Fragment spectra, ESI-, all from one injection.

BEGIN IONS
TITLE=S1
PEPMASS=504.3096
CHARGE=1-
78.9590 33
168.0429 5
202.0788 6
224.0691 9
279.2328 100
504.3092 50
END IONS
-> Ion C25H47NO7P-, likely [M-H]- of C25H48NO7P; structure open. Class: Glycerophospholipids. Estimated probability 0.99.
Structure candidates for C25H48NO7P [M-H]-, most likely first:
- CCCCCC=CCC=CCCCCCCCC(=O)OCC(O)COP(=O)(O)OCCN(C)C (in silico): 13%
- CCCCCC=CCC=CCCCCCCCC(=O)OC(CO)COP(=O)(O)OCCN(C)C: 13%
- something else: 74%
Annotated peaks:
- 78.9590 O3P-
- 168.0429 C4H11NO4P-
- 224.0691 C7H15NO5P-
- 279.2328 C18H31O2-
- 504.3092 C25H47NO7P- precursor

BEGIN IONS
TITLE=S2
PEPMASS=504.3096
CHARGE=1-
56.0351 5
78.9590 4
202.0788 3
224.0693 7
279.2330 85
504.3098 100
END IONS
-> Ion C25H47NO7P-, likely [M-H]- of C25H48NO7P; structure open. Class: Glycerophospholipids. Estimated probability 0.99.
Structure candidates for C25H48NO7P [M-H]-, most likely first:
- CCCCCC=CCC=CCCCCCCCC(=O)OCC(O)COP(=O)(O)OCCN(C)C (in silico): 13%
- CCCCCC=CCC=CCCCCCCCC(=O)OC(CO)COP(=O)(O)OCCN(C)C: 13%
- something else: 74%
Annotated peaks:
- 78.9590 O3P-
- 224.0693 C7H15NO5P-
- 279.2330 C18H31O2-
- 504.3098 C25H47NO7P- precursor

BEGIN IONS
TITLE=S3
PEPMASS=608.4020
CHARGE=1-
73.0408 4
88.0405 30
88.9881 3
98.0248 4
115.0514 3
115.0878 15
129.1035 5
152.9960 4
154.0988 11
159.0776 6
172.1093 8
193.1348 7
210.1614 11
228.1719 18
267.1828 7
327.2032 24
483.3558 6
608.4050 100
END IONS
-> Ion C31H54N5O7-, likely [M-H]- of C31H55N5O7; structure open. Class: Peptidomimetics. Estimated probability 0.97.
Structure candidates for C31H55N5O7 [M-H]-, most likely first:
- CCCCCCCCCC1CC(O)=NCC(O)=NC(C(C)C)C(O)=NC(CC(C)C)C(O)=NC(C)C(O)=NC(C)C(=O)O1: 6%
- CCCCCCCC(C)C1CC(=O)NCC(=O)NC(C(C)C)C(=O)NC(CC(C)C)C(=O)NC(C)C(=O)NC(C)C(=O)O1 (in silico): 4%
- something else: 90%
Annotated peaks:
- 73.0408 C2H5N2O-
- 88.0405 C3H6NO2-
- 88.9881 C2HO4-
- 98.0248 C4H4NO2-
- 115.0514 C4H7N2O2-
- 115.0878 C5H11N2O-
- 129.1035 C6H13N2O-
- 154.0988 C7H12N3O-
- 159.0776 C6H11N2O3-
- 172.1093 C7H14N3O2-
- 193.1348 C11H17N2O-
- 210.1614 C11H20N3O-
- 228.1719 C11H22N3O2-
- 267.1828 C13H23N4O2-
- 327.2032 C15H27N4O4-
- 483.3558 C25H47N4O5-
- 608.4050 C31H54N5O7- precursor

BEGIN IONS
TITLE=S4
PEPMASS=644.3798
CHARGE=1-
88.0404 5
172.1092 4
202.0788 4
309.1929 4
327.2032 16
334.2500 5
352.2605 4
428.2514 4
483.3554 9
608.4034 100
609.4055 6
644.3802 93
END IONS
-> Ion C31H55ClN5O7-, likely [M+Cl]- of C31H55N5O7; structure open. Class: Peptidomimetics. Estimated probability 0.93.
Annotated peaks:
- 88.0404 C3H6NO2-
- 309.1929 C15H25N4O3-
- 327.2032 C15H27N4O4-
- 334.2500 C19H32N3O2-
- 428.2514 C19H34N5O6-
- 483.3554 C25H47N4O5-
- 608.4034 C31H54N5O7- (loss of HCl)
- 644.3802 C31H55ClN5O7- precursor

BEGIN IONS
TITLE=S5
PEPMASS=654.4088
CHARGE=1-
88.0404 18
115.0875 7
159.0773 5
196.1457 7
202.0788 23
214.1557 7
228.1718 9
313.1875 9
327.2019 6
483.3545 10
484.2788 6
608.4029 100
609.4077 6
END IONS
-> Ion formula C32H56N5O9-; adduct and structure open. Class: Peptidomimetics. Estimated probability 1.00.
Annotated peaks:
- 88.0404 C3H6NO2-
- 115.0875 C5H11N2O-
- 159.0773 C6H11N2O3-
- 196.1457 C10H18N3O-
- 214.1557 C10H20N3O2-
- 228.1718 C11H22N3O2-
- 327.2019 C14H31O8-
- 608.4029 C31H54N5O7- (loss of CH2O2)

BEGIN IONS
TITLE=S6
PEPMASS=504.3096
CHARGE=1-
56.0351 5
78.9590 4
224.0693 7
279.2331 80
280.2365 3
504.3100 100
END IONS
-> Ion C25H47NO7P-, likely [M-H]- of C25H48NO7P; structure open. Class: Glycerophospholipids. Estimated probability 0.99.
Structure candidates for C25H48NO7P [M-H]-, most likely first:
- CCCCCC=CCC=CCCCCCCCC(=O)OCC(O)COP(=O)(O)OCCN(C)C (in silico): 13%
- CCCCCC=CCC=CCCCCCCCC(=O)OC(CO)COP(=O)(O)OCCN(C)C: 13%
- something else: 74%
Annotated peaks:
- 78.9590 O3P-
- 224.0693 C7H15NO5P-
- 279.2331 C18H31O2-
- 504.3100 C25H47NO7P- precursor

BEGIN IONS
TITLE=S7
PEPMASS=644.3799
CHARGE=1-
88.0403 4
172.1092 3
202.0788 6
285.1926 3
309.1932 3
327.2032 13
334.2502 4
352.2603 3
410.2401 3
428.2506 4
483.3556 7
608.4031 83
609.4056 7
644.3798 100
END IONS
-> Ion C31H55ClN5O7-, likely [M+Cl]- of C31H55N5O7; structure open. Class: Peptidomimetics. Estimated probability 0.93.
Annotated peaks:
- 88.0403 C3H6NO2-
- 309.1932 C15H25N4O3-
- 327.2032 C15H27N4O4-
- 334.2502 C19H32N3O2-
- 352.2603 C19H34N3O3-
- 428.2506 C19H34N5O6-
- 483.3556 C25H47N4O5-
- 608.4031 C31H54N5O7- (loss of HCl)
- 644.3798 C31H55ClN5O7- precursor

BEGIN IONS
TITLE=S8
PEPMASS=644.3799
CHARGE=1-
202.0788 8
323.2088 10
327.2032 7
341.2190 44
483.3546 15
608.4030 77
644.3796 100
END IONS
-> Ion C31H55ClN5O7-, likely [M+Cl]- of C31H55N5O7; structure open. This ion alone may not settle the call. Estimated probability 0.92.
Annotated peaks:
- 323.2088 C16H27N4O3-
- 327.2032 C15H27N4O4-
- 341.2190 C16H29N4O4-
- 483.3546 C25H47N4O5-
- 608.4030 C31H54N5O7- (loss of HCl)
- 644.3796 C31H55ClN5O7- precursor

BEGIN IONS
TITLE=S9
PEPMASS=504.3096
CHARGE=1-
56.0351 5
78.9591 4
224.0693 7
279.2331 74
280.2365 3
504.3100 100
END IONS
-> Ion C25H47NO7P-, likely [M-H]- of C25H48NO7P; structure open. Class: Glycerophospholipids. Estimated probability 0.99.
Structure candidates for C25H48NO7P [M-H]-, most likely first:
- CCCCCC=CCC=CCCCCCCCC(=O)OCC(O)COP(=O)(O)OCCN(C)C (in silico): 13%
- CCCCCC=CCC=CCCCCCCCC(=O)OC(CO)COP(=O)(O)OCCN(C)C: 13%
- something else: 74%
Annotated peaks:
- 78.9591 O3P-
- 224.0693 C7H15NO5P-
- 279.2331 C18H31O2-
- 504.3100 C25H47NO7P- precursor

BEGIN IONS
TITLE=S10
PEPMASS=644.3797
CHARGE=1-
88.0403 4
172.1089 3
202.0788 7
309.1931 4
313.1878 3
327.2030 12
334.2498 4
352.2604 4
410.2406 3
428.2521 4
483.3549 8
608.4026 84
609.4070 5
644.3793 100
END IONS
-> Ion C31H55ClN5O7-, likely [M+Cl]- of C31H55N5O7; structure open. Class: Peptidomimetics. Estimated probability 0.93.
Annotated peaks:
- 88.0403 C3H6NO2-
- 309.1931 C15H25N4O3-
- 327.2030 C15H27N4O4-
- 334.2498 C19H32N3O2-
- 352.2604 C19H34N3O3-
- 483.3549 C25H47N4O5-
- 608.4026 C31H54N5O7- (loss of HCl)
- 644.3793 C31H55ClN5O7- precursor

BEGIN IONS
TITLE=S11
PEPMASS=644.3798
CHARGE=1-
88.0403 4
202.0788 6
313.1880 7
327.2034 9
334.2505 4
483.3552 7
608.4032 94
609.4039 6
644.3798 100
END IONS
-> Ion C31H55ClN5O7-, likely [M+Cl]- of C31H55N5O7; structure open. Class: Peptidomimetics. Estimated probability 0.91.
Annotated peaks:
- 88.0403 C3H6NO2-
- 313.1880 C14H25N4O4-
- 327.2034 C15H27N4O4-
- 334.2505 C19H32N3O2-
- 483.3552 C25H47N4O5-
- 608.4032 C31H54N5O7- (loss of HCl)
- 644.3798 C31H55ClN5O7- precursor

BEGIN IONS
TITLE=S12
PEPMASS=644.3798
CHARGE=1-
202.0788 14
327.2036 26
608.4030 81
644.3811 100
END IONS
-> Ion C31H55ClN5O7-, likely [M+Cl]- of C31H55N5O7; structure open. This ion alone may not settle the call. Estimated probability 0.92.
Annotated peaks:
- 327.2036 C15H27N4O4-
- 608.4030 C31H54N5O7- (loss of HCl)
- 644.3811 C31H55ClN5O7- precursor

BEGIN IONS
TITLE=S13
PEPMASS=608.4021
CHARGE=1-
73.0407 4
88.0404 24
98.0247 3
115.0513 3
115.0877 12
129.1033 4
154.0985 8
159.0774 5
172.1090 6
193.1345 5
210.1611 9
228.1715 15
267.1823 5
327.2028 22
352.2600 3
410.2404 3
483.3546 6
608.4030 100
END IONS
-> Ion C31H54N5O7-, likely [M-H]- of C31H55N5O7; structure open. Class: Peptidomimetics. Estimated probability 0.98.
Structure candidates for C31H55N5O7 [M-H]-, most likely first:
- CCCCCCCCCC1CC(O)=NCC(O)=NC(C(C)C)C(O)=NC(CC(C)C)C(O)=NC(C)C(O)=NC(C)C(=O)O1: 6%
- CCCCCCCC(C)C1CC(=O)NCC(=O)NC(C(C)C)C(=O)NC(CC(C)C)C(=O)NC(C)C(=O)NC(C)C(=O)O1 (in silico): 4%
- something else: 90%
Annotated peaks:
- 73.0407 C2H5N2O-
- 88.0404 C3H6NO2-
- 98.0247 C4H4NO2-
- 115.0513 C4H7N2O2-
- 115.0877 C5H11N2O-
- 129.1033 C6H13N2O-
- 154.0985 C7H12N3O-
- 159.0774 C6H11N2O3-
- 172.1090 C7H14N3O2-
- 193.1345 C11H17N2O-
- 210.1611 C11H20N3O-
- 228.1715 C11H22N3O2-
- 352.2600 C19H34N3O3-
- 410.2404 C19H32N5O5-
- 483.3546 C25H47N4O5-
- 608.4030 C31H54N5O7- precursor

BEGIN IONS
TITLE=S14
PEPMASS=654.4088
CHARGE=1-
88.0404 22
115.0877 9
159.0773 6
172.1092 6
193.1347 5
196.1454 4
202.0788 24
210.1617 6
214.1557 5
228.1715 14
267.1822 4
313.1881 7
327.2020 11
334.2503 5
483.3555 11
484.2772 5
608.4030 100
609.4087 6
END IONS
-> Ion formula C32H56N5O9-; adduct and structure open. Class: Peptidomimetics. Estimated probability 1.00.
Annotated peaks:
- 88.0404 C3H6NO2-
- 115.0877 C5H11N2O-
- 159.0773 C6H11N2O3-
- 172.1092 C7H14N3O2-
- 193.1347 C11H17N2O-
- 196.1454 C10H18N3O-
- 210.1617 C11H20N3O-
- 214.1557 C10H20N3O2-
- 228.1715 C11H22N3O2-
- 313.1881 C14H25N4O4-
- 327.2020 C14H31O8-
- 334.2503 C19H32N3O2-
- 483.3555 C25H47N4O5-
- 484.2772 C22H38N5O7-
- 608.4030 C31H54N5O7- (loss of CH2O2)

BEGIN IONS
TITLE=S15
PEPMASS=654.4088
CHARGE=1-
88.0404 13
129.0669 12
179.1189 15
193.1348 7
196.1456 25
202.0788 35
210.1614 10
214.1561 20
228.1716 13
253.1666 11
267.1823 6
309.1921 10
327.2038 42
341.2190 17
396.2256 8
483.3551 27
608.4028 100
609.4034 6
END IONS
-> Ion formula C32H56N5O9-; adduct and structure open. Class: Peptidomimetics. Estimated probability 1.00.
Annotated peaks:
- 88.0404 C3H6NO2-
- 129.0669 C5H9N2O2-
- 179.1189 C10H15N2O-
- 193.1348 C11H17N2O-
- 196.1456 C10H18N3O-
- 210.1614 C11H20N3O-
- 214.1561 C10H20N3O2-
- 228.1716 C11H22N3O2-
- 267.1823 C13H23N4O2-
- 309.1921 C14H29O7-
- 327.2038 C15H27N4O4-
- 396.2256 C18H30N5O5-
- 608.4028 C31H54N5O7- (loss of CH2O2)

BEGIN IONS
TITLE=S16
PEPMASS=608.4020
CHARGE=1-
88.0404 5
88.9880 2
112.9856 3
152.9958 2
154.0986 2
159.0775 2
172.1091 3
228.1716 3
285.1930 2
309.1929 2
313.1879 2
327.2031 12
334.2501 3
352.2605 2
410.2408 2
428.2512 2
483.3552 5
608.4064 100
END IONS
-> Ion C31H54N5O7-, likely [M-H]- of C31H55N5O7; structure open. Class: Peptidomimetics. Estimated probability 0.96.
Structure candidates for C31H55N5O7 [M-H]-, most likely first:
- CCCCCCCCCC1CC(O)=NCC(O)=NC(C(C)C)C(O)=NC(CC(C)C)C(O)=NC(C)C(O)=NC(C)C(=O)O1: 6%
- CCCCCCCC(C)C1CC(=O)NCC(=O)NC(C(C)C)C(=O)NC(CC(C)C)C(=O)NC(C)C(=O)NC(C)C(=O)O1 (in silico): 4%
- something else: 90%
Annotated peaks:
- 88.0404 C3H6NO2-
- 88.9880 C2HO4-
- 154.0986 C7H12N3O-
- 159.0775 C6H11N2O3-
- 172.1091 C7H14N3O2-
- 228.1716 C11H22N3O2-
- 285.1930 C13H25N4O3-
- 309.1929 C15H25N4O3-
- 313.1879 C14H25N4O4-
- 327.2031 C15H27N4O4-
- 334.2501 C19H32N3O2-
- 352.2605 C19H34N3O3-
- 410.2408 C19H32N5O5-
- 428.2512 C19H34N5O6-
- 483.3552 C25H47N4O5-
- 608.4064 C31H54N5O7- precursor

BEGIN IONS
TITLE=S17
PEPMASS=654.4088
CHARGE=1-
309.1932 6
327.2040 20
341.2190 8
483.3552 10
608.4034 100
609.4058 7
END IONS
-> Ion formula C32H56N5O9-; adduct and structure open. Class: Peptidomimetics. Estimated probability 1.00.
Annotated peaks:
- 309.1932 C15H25N4O3-
- 327.2040 C15H27N4O4-
- 608.4034 C31H54N5O7- (loss of CH2O2)

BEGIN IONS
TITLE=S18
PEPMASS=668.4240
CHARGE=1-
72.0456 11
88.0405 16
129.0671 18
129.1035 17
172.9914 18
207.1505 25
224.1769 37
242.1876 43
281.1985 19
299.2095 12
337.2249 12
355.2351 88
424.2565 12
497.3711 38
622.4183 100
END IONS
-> Ion formula C33H58N5O9-; adduct and structure open. Class: Peptidomimetics. Estimated probability 0.99.
Annotated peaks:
- 72.0456 C3H6NO-
- 88.0405 C3H6NO2-
- 129.0671 C5H9N2O2-
- 129.1035 C6H13N2O-
- 207.1505 C12H19N2O-
- 224.1769 C12H22N3O-
- 242.1876 C12H24N3O2-
- 281.1985 C14H25N4O2-
- 299.2095 C14H27N4O3-
- 337.2249 C17H29N4O3-
- 355.2351 C17H31N4O4-
- 497.3711 C26H49N4O5-
- 622.4183 C32H56N5O7- (loss of CH2O2)

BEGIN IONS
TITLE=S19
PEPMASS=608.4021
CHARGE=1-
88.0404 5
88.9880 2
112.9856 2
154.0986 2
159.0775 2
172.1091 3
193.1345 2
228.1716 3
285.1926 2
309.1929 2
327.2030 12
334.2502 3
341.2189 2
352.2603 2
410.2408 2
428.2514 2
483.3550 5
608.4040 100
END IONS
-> Ion C31H54N5O7-, likely [M-H]- of C31H55N5O7; structure open. Class: Peptidomimetics. Estimated probability 0.97.
Structure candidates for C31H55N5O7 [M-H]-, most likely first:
- CCCCCCCCCC1CC(O)=NCC(O)=NC(C(C)C)C(O)=NC(CC(C)C)C(O)=NC(C)C(O)=NC(C)C(=O)O1: 6%
- CCCCCCCC(C)C1CC(=O)NCC(=O)NC(C(C)C)C(=O)NC(CC(C)C)C(=O)NC(C)C(=O)NC(C)C(=O)O1 (in silico): 4%
- something else: 90%
Annotated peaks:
- 88.0404 C3H6NO2-
- 88.9880 C2HO4-
- 154.0986 C7H12N3O-
- 159.0775 C6H11N2O3-
- 172.1091 C7H14N3O2-
- 193.1345 C11H17N2O-
- 228.1716 C11H22N3O2-
- 285.1926 C13H25N4O3-
- 309.1929 C15H25N4O3-
- 327.2030 C15H27N4O4-
- 334.2502 C19H32N3O2-
- 341.2189 C16H29N4O4-
- 352.2603 C19H34N3O3-
- 410.2408 C19H32N5O5-
- 428.2514 C19H34N5O6-
- 483.3550 C25H47N4O5-
- 608.4040 C31H54N5O7- precursor

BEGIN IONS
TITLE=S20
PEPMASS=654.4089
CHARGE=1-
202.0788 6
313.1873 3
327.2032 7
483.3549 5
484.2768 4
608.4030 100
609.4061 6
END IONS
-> Ion formula C32H56N5O9-; adduct and structure open. Class: Peptidomimetics. Estimated probability 1.00.
Annotated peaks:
- 608.4030 C31H54N5O7- (loss of CH2O2)
